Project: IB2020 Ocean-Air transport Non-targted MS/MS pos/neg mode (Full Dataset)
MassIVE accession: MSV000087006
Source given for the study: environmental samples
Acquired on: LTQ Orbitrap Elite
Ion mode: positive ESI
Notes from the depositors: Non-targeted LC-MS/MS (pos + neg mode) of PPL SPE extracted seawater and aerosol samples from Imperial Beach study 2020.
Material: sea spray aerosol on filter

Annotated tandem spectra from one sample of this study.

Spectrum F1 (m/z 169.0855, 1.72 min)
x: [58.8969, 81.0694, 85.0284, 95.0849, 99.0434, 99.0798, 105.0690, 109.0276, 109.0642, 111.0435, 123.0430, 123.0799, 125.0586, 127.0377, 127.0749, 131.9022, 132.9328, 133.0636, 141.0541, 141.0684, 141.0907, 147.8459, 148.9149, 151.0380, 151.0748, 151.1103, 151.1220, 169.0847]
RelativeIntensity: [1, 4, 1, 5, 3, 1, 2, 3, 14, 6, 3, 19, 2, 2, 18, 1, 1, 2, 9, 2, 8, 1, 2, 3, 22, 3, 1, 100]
ann: [null, "C6H9+", "C4H5O2+", "C7H11+", "C5H7O2+", "C6H11O+", "C8H9+", "C6H5O2+", "C7H9O+", "C6H7O2+", "C7H7O2+", "C8H11O+", "C7H9O2+", "C6H7O3+", "C7H11O2+", null, null, "C9H9O+", "C7H9O3+", null, "C8H13O2+", null, null, null, "C9H11O2+", null, null, "precursor"]
ID: C9H13O3+; most likely C9H12O3 as [M+H]+. No structure assigned. (p = 0.82).
Ranked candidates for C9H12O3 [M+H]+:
- 13% 3-methyl-2-(3-oxobutyl)-2H-furan-5-one, CC(=O)CCC1OC(=O)C=C1C
- 4% 3,5-dimethyl-5-(2-oxopropyl)furan-2-one, CC(=O)CC1(C)C=C(C)C(=O)O1
- 3% 8-oxaspiro[4.5]decane-7,9-dione, O=C1CC2(CCCC2)CC(=O)O1
- 80% not listed

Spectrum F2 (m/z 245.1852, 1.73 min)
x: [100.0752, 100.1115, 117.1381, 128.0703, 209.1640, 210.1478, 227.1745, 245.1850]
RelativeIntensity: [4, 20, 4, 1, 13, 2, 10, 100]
ann: ["C5H10NO+", "C6H14N+", "C6H17N2+", "C6H10NO2+", "C12H21N2O+", "C12H20NO2+", "C12H23N2O2+", "precursor"]
ID: C12H25N2O3+; most likely C12H24N2O3 as [M+H]+. No structure assigned. (p = 0.96).
Ranked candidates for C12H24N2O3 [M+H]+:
- 22% 6-(6-aminohexylamino)-6-oxohexanoic acid, NCCCCCCNC(=O)CCCCC(=O)O (in silico)
- 78% not listed

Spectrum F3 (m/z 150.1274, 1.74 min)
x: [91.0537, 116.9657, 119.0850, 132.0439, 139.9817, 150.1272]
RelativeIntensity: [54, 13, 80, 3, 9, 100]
ann: ["C7H7+", null, "C9H11+", null, null, "precursor"]
ID: The ion is C10H16N+. Class: Benzene and substituted derivatives. (p = 1.00)

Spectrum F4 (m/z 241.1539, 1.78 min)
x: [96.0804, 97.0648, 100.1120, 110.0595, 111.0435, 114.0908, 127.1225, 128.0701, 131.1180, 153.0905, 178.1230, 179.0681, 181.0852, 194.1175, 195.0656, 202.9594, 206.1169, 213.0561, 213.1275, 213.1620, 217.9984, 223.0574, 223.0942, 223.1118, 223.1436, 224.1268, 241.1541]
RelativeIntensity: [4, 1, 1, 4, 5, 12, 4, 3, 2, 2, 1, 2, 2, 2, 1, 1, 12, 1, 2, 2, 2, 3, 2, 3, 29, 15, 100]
ann: ["C6H10N+", "C6H9O+", "C6H14N+", "C6H8NO+", "C6H7O2+", "C6H12NO+", "C7H15N2+", "C6H10NO2+", "C6H15N2O+", "C9H13O2+", null, null, "C10H13O3+", "C11H16NO2+", null, null, "C12H16NO2+", null, null, null, null, null, null, null, "C12H19N2O2+", "C12H18NO3+", "precursor"]
ID: The ion is C12H21N2O3+. (p = 1.00)

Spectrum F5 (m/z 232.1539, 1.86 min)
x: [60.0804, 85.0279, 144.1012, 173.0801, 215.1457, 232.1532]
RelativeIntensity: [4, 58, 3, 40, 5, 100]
ann: ["C3H10N+", "C4H5O2+", "C7H14NO2+", "C8H13O4+", null, "precursor"]
ID: [M+H]+ of CAR 4:0, C11H21NO4 (rule-based lipid annotation).

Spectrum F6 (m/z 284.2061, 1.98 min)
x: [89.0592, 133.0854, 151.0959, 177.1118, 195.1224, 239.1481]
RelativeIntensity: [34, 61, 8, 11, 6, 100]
ann: ["C4H9O2+", "C6H13O3+", "C6H15O4+", null, "C8H19O5+", "C10H23O6+"]
ID: C12H30NO6+; most likely C12H26O6 as [M+NH4]+. No structure assigned. Class: Organooxygen compounds. (p = 0.91).
Ranked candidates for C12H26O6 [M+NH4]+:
- 52% 3,6,9,12,15-Pentaoxaheptadecan-1-ol, CCOCCOCCOCCOCCOCCO
- 48% not listed

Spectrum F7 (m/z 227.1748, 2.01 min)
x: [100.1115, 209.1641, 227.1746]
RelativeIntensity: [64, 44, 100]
ann: ["C6H14N+", "C12H21N2O+", "precursor"]
ID: The ion is C12H23N2O2+. (p = 1.00)

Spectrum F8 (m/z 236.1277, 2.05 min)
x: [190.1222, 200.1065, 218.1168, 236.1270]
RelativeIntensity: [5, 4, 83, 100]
ann: ["C12H16NO+", "C13H14NO+", "C13H16NO2+", "precursor"]
ID: C13H18NO3+; most likely C13H17NO3 as [M+H]+. No structure assigned. (p = 0.89).
Ranked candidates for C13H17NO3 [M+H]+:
- 43% O=C1C=C2CC(O)C3CC2(O1)C1CCCCN31
- 5% O=C1C=C2C=CC(CO)N3CCCCC3C2O1
- 52% not listed

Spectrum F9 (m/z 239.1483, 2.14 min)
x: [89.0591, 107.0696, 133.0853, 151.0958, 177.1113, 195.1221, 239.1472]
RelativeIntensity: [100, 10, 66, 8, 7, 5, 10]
ann: ["C4H9O2+", "C4H11O3+", "C6H13O3+", "C6H15O4+", "C8H17O4+", "C8H19O5+", "precursor"]
ID: The ion is C10H23O6+. Class: Organooxygen compounds. Possibly formed in the source. (p = 1.00)

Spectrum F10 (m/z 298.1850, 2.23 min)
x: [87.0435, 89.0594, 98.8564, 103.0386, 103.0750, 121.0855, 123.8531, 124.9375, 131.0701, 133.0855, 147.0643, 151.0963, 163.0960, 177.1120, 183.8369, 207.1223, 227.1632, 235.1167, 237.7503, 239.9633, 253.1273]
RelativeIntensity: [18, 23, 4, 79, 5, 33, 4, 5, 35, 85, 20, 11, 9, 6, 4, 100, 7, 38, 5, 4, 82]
ann: ["C4H7O2+", "C4H9O2+", null, "C4H7O3+", "C5H11O2+", "C5H13O3+", null, null, "C6H11O3+", "C6H13O3+", "C6H11O4+", "C6H15O4+", "C7H15O4+", "C8H17O4+", null, "C9H19O5+", null, "C10H19O6+", null, null, "C10H21O7+"]
ID: C12H28NO7+; most likely C12H24O7 as [M+NH4]+. No structure assigned. Class: Carboxylic acids and derivatives. (p = 0.97).
Ranked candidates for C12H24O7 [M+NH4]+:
- 48% CCOC(=O)COCCOCCOCCOCCO
- 52% not listed

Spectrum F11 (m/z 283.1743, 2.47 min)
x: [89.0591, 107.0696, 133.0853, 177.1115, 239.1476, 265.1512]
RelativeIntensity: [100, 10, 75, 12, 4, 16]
ann: ["C4H9O2+", null, "C6H13O3+", "C8H17O4+", "C10H23O6+", null]
ID: Neutral formula C12H26O7 ([M+H]+); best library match Hexaethylene glycol, SMILES O(CCOCCO)CCOCCOCCOCCO. Regioisomers cannot be ruled out by MS2. Class: Organic oxygen compounds > Organooxygen compounds.

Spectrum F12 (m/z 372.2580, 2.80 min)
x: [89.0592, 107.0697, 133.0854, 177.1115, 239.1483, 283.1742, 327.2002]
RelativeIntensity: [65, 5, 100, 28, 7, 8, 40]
ann: ["C4H9O2+", "C4H11O3+", "C6H13O3+", "C8H17O4+", "C10H23O6+", "C12H27O7+", "C14H31O8+"]
ID: C16H38NO8+; most likely C16H34O8 as [M+NH4]+. No structure assigned. Class: Organooxygen compounds. (p = 0.95).
Ranked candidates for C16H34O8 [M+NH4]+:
- 20% CCOCCOCCOCCOCCOCCOCCOCCO
- 80% not listed

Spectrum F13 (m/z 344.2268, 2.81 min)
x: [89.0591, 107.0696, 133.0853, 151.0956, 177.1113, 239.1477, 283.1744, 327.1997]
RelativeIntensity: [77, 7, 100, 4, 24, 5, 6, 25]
ann: ["C4H9O2+", "C4H11O3+", "C6H13O3+", "C6H15O4+", "C8H17O4+", "C10H23O6+", "C12H27O7+", "C14H31O8+"]
ID: [M+NH4]+ of C14H30O8: heptaethylene glycol, OCCOCCOCCOCCOCCOCCOCCO. (p = 0.95).
Ranked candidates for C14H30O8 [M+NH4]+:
- 95% heptaethylene glycol, OCCOCCOCCOCCOCCOCCOCCO
- 5% not listed

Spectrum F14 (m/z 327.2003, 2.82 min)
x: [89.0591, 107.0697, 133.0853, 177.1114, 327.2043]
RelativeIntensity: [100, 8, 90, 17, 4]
ann: ["C4H9O2+", "C4H11O3+", "C6H13O3+", "C8H17O4+", null]
ID: The ion is C14H31O8+. (p = 1.00)

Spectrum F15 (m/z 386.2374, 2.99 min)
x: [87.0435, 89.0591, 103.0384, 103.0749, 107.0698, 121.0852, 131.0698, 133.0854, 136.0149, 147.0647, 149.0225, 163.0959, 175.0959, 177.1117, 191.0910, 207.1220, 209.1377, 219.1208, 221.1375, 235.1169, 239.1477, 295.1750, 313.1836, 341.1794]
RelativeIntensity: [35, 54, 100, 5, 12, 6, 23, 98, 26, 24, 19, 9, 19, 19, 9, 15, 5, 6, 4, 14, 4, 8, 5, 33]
ann: ["C4H7O2+", "C4H9O2+", "C4H7O3+", "C5H11O2+", "C4H11O3+", "C5H13O3+", "C6H11O3+", "C6H13O3+", "C7H4O3+•", "C6H11O4+", "C8H5O3+", "C7H15O4+", "C8H15O4+", "C8H17O4+", "C8H15O5+", "C9H19O5+", "C9H21O5+", null, "C10H21O5+", null, "C10H23O6+", null, "C13H29O8+", "C14H29O9+"]
ID: C16H36NO9+; most likely C16H32O9 as [M+NH4]+. No structure assigned. (p = 0.95).
Ranked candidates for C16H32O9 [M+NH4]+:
- 14% CCOC(=O)COCCOCCOCCOCCOCCOCCO
- 86% not listed

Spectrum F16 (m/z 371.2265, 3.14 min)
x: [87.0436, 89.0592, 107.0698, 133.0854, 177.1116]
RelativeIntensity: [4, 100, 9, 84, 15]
ann: ["C4H7O2+", "C4H9O2+", "C4H11O3+", "C6H13O3+", "C8H17O4+"]
ID: The ion is C16H35O9+. Class: Organooxygen compounds. (p = 0.99)

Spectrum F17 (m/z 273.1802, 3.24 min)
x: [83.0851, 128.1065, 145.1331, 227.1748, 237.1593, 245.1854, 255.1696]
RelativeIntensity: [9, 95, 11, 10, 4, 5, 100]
ann: ["C6H11+", "C7H14NO+", "C7H17N2O+", "C12H23N2O2+", "C13H21N2O2+", "C12H25N2O3+", "C13H23N2O3+"]
ID: C13H25N2O4+; most likely C13H24N2O4 as [M+H]+. No structure assigned. (p = 0.91)

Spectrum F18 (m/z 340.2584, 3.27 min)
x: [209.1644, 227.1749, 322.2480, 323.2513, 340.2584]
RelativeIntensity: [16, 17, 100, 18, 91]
ann: ["C12H21N2O+", "C12H23N2O2+", "C18H32N3O2+", null, "precursor"]
ID: The ion is C18H34N3O3+. (p = 1.00)

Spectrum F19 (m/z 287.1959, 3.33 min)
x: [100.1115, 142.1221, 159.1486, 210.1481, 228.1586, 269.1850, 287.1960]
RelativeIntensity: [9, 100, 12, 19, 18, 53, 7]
ann: ["C6H14N+", "C8H16NO+", "C8H19N2O+", "C12H20NO2+", "C12H22NO3+", "C14H25N2O3+", "precursor"]
ID: C14H27N2O4+; most likely C14H26N2O4 as [M+H]+. No structure assigned. (p = 0.96).
Ranked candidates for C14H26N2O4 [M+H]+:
- 17% CC(=O)NCCCCCCNC(=O)CCCCC(=O)O (in silico)
- 83% not listed

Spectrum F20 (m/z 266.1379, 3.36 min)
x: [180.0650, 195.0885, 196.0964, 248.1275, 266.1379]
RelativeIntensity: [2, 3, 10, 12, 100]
ann: ["C9H10NO3+", "C10H13NO3+•", "C10H14NO3+", "C14H18NO3+", "precursor"]
ID: The ion is C14H20NO4+. (p = 0.99)

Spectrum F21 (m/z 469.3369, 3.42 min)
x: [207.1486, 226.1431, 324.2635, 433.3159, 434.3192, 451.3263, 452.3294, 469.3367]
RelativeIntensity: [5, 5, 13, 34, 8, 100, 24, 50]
ann: ["C12H19N2O+", "C12H20NO3+", "C18H34N3O2+", "C24H41N4O3+", null, "C24H43N4O4+", null, "precursor"]
ID: C24H45N4O5+; most likely C24H44N4O5 as [M+H]+. No structure assigned. (p = 0.97)

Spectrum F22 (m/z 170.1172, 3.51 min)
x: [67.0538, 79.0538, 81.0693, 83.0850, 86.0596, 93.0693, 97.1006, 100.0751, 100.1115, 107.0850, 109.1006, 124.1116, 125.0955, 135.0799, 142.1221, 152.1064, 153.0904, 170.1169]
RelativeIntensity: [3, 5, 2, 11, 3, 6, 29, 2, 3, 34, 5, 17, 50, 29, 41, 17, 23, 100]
ann: ["C5H7+", "C6H7+", "C6H9+", "C6H11+", "C4H8NO+", "C7H9+", "C7H13+", "C5H10NO+", "C6H14N+", "C8H11+", "C8H13+", "C8H14N+", "C8H13O+", "C9H11O+", "C8H16NO+", "C9H14NO+", "C9H13O2+", "precursor"]
ID: The ion is C9H16NO2+. (p = 1.00)
